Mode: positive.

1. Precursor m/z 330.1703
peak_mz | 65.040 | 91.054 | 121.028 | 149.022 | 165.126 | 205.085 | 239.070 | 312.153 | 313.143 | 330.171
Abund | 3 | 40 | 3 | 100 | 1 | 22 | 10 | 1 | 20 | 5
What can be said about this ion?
The ion is C19H24NO4+. Confidence 1.00. Observed at 1.0 min.
Annotated peaks: 330.171 = precursor; 313.143 = C19H21O4+ loss of NH3; 205.085 = C12H13O3+; 149.022 = C8H5O3+; 91.054 = C7H7+

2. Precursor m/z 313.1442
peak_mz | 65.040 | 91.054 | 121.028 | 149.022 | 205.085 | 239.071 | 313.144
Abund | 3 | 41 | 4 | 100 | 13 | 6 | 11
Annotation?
The ion is C19H21O4+. Likely class: Benzene and substituted derivatives. Confidence 1.00. Observed at 1.0 min.
Annotated peaks: 313.144 = precursor; 239.071 = C15H11O3+ loss of C4H10O; 205.085 = C12H13O3+; 149.022 = C8H5O3+; 91.054 = C7H7+

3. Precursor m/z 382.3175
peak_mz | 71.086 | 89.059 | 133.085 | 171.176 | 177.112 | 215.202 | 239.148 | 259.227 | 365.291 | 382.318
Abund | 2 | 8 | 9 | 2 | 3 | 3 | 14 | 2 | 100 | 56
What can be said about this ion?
Likely formula C19H40O6 ([M+NH4]+, ion C19H44NO6+). Confidence 0.99. Observed at 0.9 min.
Annotated peaks: 382.318 = precursor; 365.291 = C19H41O6+ loss of NH3; 239.148 = C10H23O6+; 133.085 = C6H13O3+; 89.059 = C4H9O2+
Chance of each structure for C19H40O6 [M+NH4]+: 0.10 CC(C)CCCCCCOCCOCCOCCOCCOCCO; 0.06 3,6,9,12,15-Pentaoxatetracosan-1-ol, CCCCCCCCCOCCOCCOCCOCCOCCO; 0.06 CCC(C)CCCCCOCCOCCOCCOCCOCCO; 0.78 not listed

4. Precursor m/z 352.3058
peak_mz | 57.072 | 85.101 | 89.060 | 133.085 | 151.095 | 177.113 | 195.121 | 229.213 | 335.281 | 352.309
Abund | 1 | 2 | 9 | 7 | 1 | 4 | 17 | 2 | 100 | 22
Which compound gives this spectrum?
Likely formula C18H38O5 ([M+NH4]+, ion C18H42NO5+). Confidence 0.92. Observed at 1.2 min.
Annotated peaks: 352.309 = precursor; 335.281 = C18H39O5+ loss of NH3; 195.121 = C8H19O5+
Chance of each structure for C18H38O5 [M+NH4]+: 0.49 2-[2-[2-(2-decoxyethoxy)ethoxy]ethoxy]ethanol, CCCCCCCCCCOCCOCCOCCOCCO; 0.04 2-[2-[2-[2-(8-methylnonoxy)ethoxy]ethoxy]ethoxy]ethanol, CC(C)CCCCCCCOCCOCCOCCOCCO; 0.47 not listed

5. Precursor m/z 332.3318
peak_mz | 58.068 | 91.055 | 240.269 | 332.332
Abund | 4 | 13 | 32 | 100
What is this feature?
Benzyl-dimethyl-tetradecylammonium, CCCCCCCCCCCCCC[N+](C)(C)Cc1ccccc1 or a close isomer (C23H42N, [M]+). Confidence 0.97. Observed at 1.5 min.
Annotated peaks: 332.332 = precursor; 240.269 = C16H34N+ loss of C7H8; 91.055 = C7H7+
Chance of each structure for C23H42N [M]+: 0.97 Benzyl-dimethyl-tetradecylammonium, CCCCCCCCCCCCCC[N+](C)(C)Cc1ccccc1; 0.03 not listed

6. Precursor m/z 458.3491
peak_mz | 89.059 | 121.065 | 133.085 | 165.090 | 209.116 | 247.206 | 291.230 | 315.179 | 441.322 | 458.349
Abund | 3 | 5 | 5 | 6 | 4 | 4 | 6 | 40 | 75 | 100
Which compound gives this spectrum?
Likely formula C25H44O6 ([M+NH4]+, ion C25H48NO6+). Confidence 0.99. Observed at 1.6 min.
Annotated peaks: 458.349 = precursor; 441.322 = C25H45O6+ loss of NH3; 315.179 = C16H27O6+; 247.206 = C17H27O+; 209.116 = C12H17O3+; 165.090 = C10H13O2+; 121.065 = C8H9O+
Chance of each structure for C25H44O6 [M+NH4]+: 0.50 CCCCCCC(C)(C)c1ccc(OCCOCCOCCOCCOCCO)cc1; 0.06 CCCCCCCCCc1ccc(OCCOCCOCCOCCOCCO)cc1; 0.04 CCC(C)CCC(CC)c1ccc(OCCOCCOCCOCCOCCO)cc1; 0.04 CCCCCC(C)(CC)c1ccc(OCCOCCOCCOCCOCCO)cc1; 0.36 not listed

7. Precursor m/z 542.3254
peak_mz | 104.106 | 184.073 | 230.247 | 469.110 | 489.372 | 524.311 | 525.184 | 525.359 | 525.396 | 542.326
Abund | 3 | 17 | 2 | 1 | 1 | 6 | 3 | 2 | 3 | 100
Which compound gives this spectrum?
Lipid: LPC 20:5 (C28H48NO7P, [M+H]+). Observed at 1.0 min.
Annotated peaks: 542.326 = precursor; 524.311 = C28H47NO6P+ loss of H2O; 230.247 = C14H32NO+; 184.073 = C5H15NO4P+; 104.106 = C5H14NO+

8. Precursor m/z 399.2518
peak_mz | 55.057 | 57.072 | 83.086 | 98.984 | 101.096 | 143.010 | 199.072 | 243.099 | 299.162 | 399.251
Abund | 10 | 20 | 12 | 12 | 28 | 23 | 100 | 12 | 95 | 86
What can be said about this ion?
[M+H]+ of Tri(butoxyethyl)phosphate (C18H39O7P); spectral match. O=P(OCCOCCCC)(OCCOCCCC)OCCOCCCC. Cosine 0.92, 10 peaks. Observed at 1.1 min.
Annotated peaks: 399.251 = precursor; 299.162 = C12H28O6P+; 243.099 = C8H20O6P+; 199.072 = C6H16O5P+; 143.010 = C2H8O5P+; 101.096 = C6H13O+; 98.984 = H4O4P+; 83.086 = C6H11+

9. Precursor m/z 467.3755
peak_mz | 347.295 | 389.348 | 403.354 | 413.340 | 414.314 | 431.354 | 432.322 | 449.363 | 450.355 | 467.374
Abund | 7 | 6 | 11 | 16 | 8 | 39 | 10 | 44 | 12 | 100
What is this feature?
Best ion formula, uncertain: C28H51O5+. Confidence 0.83. Observed at 1.4 min.
Annotated peaks: 467.374 = precursor; 449.363 = C28H49O4+ loss of H2O; 431.354 = C28H47O3+ loss of 2 H2O; 413.340 = C28H45O2+ loss of 3 H2O; 403.354 = C27H47O2+ loss of CH2O2 + H2O; 347.295 = C23H39O2+

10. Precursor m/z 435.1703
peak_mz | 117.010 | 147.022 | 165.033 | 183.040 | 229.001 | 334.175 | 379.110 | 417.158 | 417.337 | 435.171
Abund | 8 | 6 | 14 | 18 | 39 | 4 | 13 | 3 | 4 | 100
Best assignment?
Likely formula C19H32O7P2 ([M+H]+, ion C19H33O7P2+). Confidence 0.91. Observed at 1.9 min.
Annotated peaks: 435.171 = precursor; 417.158 = C19H31O6P2+ loss of H2O; 229.001 = C5H11O6P2+
Chance of each structure for C19H32O7P2 [M+H]+: 0.20 CC(C)(C)c1ccc(OP2OCC(CO)(COP(O)O)CO2)c(C(C)(C)C)c1 (in silico); 0.80 not listed

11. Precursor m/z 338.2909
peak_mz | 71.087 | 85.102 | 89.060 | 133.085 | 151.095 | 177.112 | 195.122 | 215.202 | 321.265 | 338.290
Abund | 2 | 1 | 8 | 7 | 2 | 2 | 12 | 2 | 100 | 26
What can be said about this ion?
Likely formula C17H36O5 ([M+NH4]+, ion C17H40NO5+). Likely class: Organooxygen compounds. Confidence 0.97. Observed at 1.0 min.
Annotated peaks: 338.290 = precursor; 321.265 = C17H37O5+ loss of NH3; 195.122 = C8H19O5+
Chance of each structure for C17H36O5 [M+NH4]+: 0.16 2-[2-[2-(2-nonoxyethoxy)ethoxy]ethoxy]ethanol, CCCCCCCCCOCCOCCOCCOCCO; 0.06 2-[2-[2-[2-(7-methyloctoxy)ethoxy]ethoxy]ethoxy]ethanol, CC(C)CCCCCCOCCOCCOCCOCCO; 0.78 not listed

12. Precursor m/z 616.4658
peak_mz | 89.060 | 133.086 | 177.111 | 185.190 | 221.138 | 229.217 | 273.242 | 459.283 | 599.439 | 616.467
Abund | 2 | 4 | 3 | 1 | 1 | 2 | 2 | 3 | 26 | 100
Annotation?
Likely formula C30H62O11 ([M+NH4]+, ion C30H66NO11+). Likely class: Organooxygen compounds. Confidence 0.97. Observed at 1.0 min.
Annotated peaks: 616.467 = precursor; 599.439 = C30H63O11+ loss of NH3; 459.283 = C20H43O11+; 273.242 = C16H33O3+; 229.217 = C14H29O2+; 221.138 = C10H21O5+; 185.190 = C12H25O+; 177.111 = C8H17O4+; 133.086 = C6H13O3+; 89.060 = C4H9O2+
Chance of each structure for C30H62O11 [M+NH4]+: 0.45 CCCCCCCCCCOCCOCCOCCOCCOCCOCCOCCOCCOCCOCCO; 0.05 CCCCCCC(CCC)OCCOCCOCCOCCOCCOCCOCCOCCOCCOCCO; 0.50 not listed

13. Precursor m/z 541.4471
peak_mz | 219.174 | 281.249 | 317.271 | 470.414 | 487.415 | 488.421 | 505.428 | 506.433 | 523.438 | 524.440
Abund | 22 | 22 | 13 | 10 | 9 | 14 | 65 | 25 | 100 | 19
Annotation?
Best ion formula, uncertain: C32H61O6+. Another ion of the same compound would help confirm this. Confidence 0.82. Observed at 1.8 min.
Annotated peaks: 523.438 = C32H59O5+ loss of H2O; 505.428 = C32H57O4+ loss of 2 H2O; 488.421 = C32H56O3+•; 487.415 = C32H55O3+ loss of 3 H2O; 219.174 = C15H23O+

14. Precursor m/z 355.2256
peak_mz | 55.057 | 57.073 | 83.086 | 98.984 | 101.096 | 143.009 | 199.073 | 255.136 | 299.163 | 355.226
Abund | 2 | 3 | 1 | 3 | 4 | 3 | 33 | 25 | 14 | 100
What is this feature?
Likely formula C16H35O6P ([M+H]+, ion C16H36O6P+). Confidence 0.93. Observed at 1.1 min.
Annotated peaks: 355.226 = precursor; 299.163 = C12H28O6P+ loss of C4H8; 255.136 = C10H24O5P+; 199.073 = C6H16O5P+; 143.009 = C2H8O5P+; 101.096 = C6H13O+; 98.984 = H4O4P+; 83.086 = C6H11+
Chance of each structure for C16H35O6P [M+H]+: 0.21 CCCCOCCOP(=O)(OCCCC)OCCOCCCC (in silico); 0.79 not listed

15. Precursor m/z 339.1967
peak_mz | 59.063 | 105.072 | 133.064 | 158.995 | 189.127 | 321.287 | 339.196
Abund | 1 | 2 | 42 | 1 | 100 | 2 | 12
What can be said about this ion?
The ion is C22H27O3+. Confidence 0.99. Observed at 1.5 min.
Annotated peaks: 339.196 = precursor; 189.127 = C13H17O+; 133.064 = C9H9O+

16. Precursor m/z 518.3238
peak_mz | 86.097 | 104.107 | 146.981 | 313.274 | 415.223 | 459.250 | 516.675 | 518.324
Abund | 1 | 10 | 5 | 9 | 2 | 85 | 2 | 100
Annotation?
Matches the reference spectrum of LPC 16:0: C24H50NO7P, ion [M+Na]+. The spectrum gives chain length, not branching or attachment site. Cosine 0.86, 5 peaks. Observed at 1.6 min.
Annotated peaks: 518.324 = precursor; 459.250 = C21H41NaO7P+ loss of C3H9N; 313.274 = C19H37O3+; 146.981 = C2H5NaO4P+; 104.107 = C5H14NO+; 86.097 = C5H12N+

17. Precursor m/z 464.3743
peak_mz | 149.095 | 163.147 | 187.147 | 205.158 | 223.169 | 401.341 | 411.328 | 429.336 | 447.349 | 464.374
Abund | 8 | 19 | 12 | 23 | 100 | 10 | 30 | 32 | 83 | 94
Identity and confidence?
Best ion formula, uncertain: C28H50NO4+. Confidence 0.81. Observed at 1.7 min.
Annotated peaks: 464.374 = precursor; 447.349 = C28H47O4+ loss of NH3; 429.336 = C28H45O3+ loss of H2O + NH3; 411.328 = C28H43O2+ loss of 2 H2O + NH3; 401.341 = C27H45O2+ loss of CH5NO2; 223.169 = C14H23O2+; 205.158 = C14H21O+; 187.147 = C14H19+; 163.147 = C12H19+; 149.095 = C10H13O+

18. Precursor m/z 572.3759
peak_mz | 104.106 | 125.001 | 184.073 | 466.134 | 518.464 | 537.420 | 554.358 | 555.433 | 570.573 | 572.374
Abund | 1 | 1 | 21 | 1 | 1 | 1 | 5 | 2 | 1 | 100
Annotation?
Lipid: LPC 22:4 (C30H54NO7P, [M+H]+). Observed at 1.7 min.
Annotated peaks: 572.374 = precursor; 554.358 = C30H53NO6P+ loss of H2O; 184.073 = C5H15NO4P+

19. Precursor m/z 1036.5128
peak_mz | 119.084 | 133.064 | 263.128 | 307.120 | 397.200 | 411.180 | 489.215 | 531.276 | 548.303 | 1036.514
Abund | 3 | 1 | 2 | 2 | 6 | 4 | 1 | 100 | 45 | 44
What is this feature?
Unknown. Observed at 2.1 min.

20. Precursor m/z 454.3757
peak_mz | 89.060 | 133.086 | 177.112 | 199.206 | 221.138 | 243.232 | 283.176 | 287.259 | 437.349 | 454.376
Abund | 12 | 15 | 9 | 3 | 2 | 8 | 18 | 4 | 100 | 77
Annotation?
Likely formula C23H48O7 ([M+NH4]+, ion C23H52NO7+). Likely class: Organooxygen compounds. Confidence 0.96. Observed at 1.4 min.
Annotated peaks: 454.376 = precursor; 437.349 = C23H49O7+ loss of NH3; 283.176 = C12H27O7+; 243.232 = C15H31O2+; 177.112 = C8H17O4+; 133.086 = C6H13O3+; 89.060 = C4H9O2+
Chance of each structure for C23H48O7 [M+NH4]+: 0.39 CCCCCCCCCCCOCCOCCOCCOCCOCCOCCO; 0.03 CCCCCCCCCC(C)OCCOCCOCCOCCOCCOCCO (in silico); 0.58 not listed

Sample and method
Source: Homo sapiens
Clinical group: Diabetic
Material: plasma
Neuropathy: Neuropathy
Method: reversed-phase LC-MS QTOF positive mode
Dataset: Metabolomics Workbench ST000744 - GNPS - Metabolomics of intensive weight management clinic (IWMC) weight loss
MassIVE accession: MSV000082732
